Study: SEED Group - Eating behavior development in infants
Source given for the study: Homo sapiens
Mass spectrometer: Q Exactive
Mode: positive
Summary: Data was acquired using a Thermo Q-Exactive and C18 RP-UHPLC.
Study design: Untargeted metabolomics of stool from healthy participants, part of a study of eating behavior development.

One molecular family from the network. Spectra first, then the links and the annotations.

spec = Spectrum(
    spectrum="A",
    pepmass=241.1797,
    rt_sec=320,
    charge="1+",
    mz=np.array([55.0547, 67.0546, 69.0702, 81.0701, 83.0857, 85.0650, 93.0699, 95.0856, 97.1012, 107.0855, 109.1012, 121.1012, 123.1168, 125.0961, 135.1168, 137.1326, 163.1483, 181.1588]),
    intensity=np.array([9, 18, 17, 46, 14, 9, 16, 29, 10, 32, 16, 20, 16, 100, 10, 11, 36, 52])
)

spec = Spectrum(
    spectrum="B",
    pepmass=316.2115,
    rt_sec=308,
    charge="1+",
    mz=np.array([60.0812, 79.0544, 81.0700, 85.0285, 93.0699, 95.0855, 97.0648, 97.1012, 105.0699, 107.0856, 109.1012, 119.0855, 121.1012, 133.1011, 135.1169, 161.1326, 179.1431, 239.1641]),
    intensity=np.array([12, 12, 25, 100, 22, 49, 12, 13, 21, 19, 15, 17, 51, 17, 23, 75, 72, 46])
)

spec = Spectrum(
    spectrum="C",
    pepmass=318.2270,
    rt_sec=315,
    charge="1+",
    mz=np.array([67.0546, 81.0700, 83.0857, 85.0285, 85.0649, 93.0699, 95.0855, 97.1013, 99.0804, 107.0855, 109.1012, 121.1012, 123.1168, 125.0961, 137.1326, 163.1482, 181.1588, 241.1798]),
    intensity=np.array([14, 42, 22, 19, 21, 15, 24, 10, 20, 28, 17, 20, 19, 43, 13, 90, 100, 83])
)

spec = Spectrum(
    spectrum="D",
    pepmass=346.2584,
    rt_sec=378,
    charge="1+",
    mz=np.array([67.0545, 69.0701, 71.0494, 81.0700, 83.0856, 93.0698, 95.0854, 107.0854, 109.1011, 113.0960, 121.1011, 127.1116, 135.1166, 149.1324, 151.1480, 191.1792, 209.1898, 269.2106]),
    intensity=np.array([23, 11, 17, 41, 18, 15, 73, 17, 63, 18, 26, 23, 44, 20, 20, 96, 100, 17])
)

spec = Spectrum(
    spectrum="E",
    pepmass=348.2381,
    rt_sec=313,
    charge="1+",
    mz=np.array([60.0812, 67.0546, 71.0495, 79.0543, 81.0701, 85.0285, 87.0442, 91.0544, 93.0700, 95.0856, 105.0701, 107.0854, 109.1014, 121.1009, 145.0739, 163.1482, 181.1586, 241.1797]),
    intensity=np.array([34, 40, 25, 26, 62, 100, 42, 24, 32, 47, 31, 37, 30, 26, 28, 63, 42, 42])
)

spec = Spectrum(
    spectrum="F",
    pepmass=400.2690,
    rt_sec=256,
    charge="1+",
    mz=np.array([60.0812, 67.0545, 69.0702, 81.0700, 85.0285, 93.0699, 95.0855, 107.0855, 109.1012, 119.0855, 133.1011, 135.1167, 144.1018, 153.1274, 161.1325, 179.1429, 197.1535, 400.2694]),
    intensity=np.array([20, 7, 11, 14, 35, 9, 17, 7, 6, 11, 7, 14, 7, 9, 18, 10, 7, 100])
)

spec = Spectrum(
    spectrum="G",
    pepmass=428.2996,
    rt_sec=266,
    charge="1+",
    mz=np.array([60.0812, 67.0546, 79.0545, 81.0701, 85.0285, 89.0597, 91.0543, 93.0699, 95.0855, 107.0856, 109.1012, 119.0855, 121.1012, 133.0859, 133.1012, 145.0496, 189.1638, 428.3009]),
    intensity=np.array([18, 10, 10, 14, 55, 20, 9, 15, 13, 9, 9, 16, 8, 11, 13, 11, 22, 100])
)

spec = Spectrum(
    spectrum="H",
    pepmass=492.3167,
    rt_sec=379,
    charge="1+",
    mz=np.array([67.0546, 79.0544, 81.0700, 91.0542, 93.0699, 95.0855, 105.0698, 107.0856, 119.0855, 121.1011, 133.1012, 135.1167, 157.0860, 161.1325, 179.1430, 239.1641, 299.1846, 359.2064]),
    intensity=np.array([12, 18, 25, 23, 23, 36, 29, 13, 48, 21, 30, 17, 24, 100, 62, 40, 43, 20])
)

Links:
B to C: +2.0155, +H2
B to F: +84.0576, +C5H8O
B to H: +176.1053, +C8H16O4
A to C: +77.0473, +C2H7NO2
C to D: +28.0314, +C2H4
C to E: +30.0111, +CH2O
F to G: +28.0305, +C2H4

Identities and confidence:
B: acylcarnitine; CAR 9:1;O; C16H29NO5; [M+H]+.
C: Composition C16H32NO5+; not identified further. Estimated probability 0.93.
F: [M+H]+ of CAR 14:2;O2, C21H37NO6 (rule-based lipid annotation).
H: C24H46NO9+; most likely C24H42O9 as [M+NH4]+. No structure assigned.
A: Level 3: related to the [M+H-H2O]+ ion of 12-Hydroxy lauric acid, O=C(O)CCCCCCCCCCCO, with +C2H2O (+42.0106 Da). That gives C14H25O3+. Suggests an acetyl group added. Treat the relationship as a lead only.
D: C18H36NO5+; most likely C18H32O5 as [M+NH4]+. No structure assigned.
E: Fragments are those of a acylcarnitine. Mass fits CAR 10:0;O2, C17H33NO6, as [M+H]+.
G: CAR 16:2;O2, C23H41NO6, [M+H]+; acylcarnitine by its class-specific fragments.
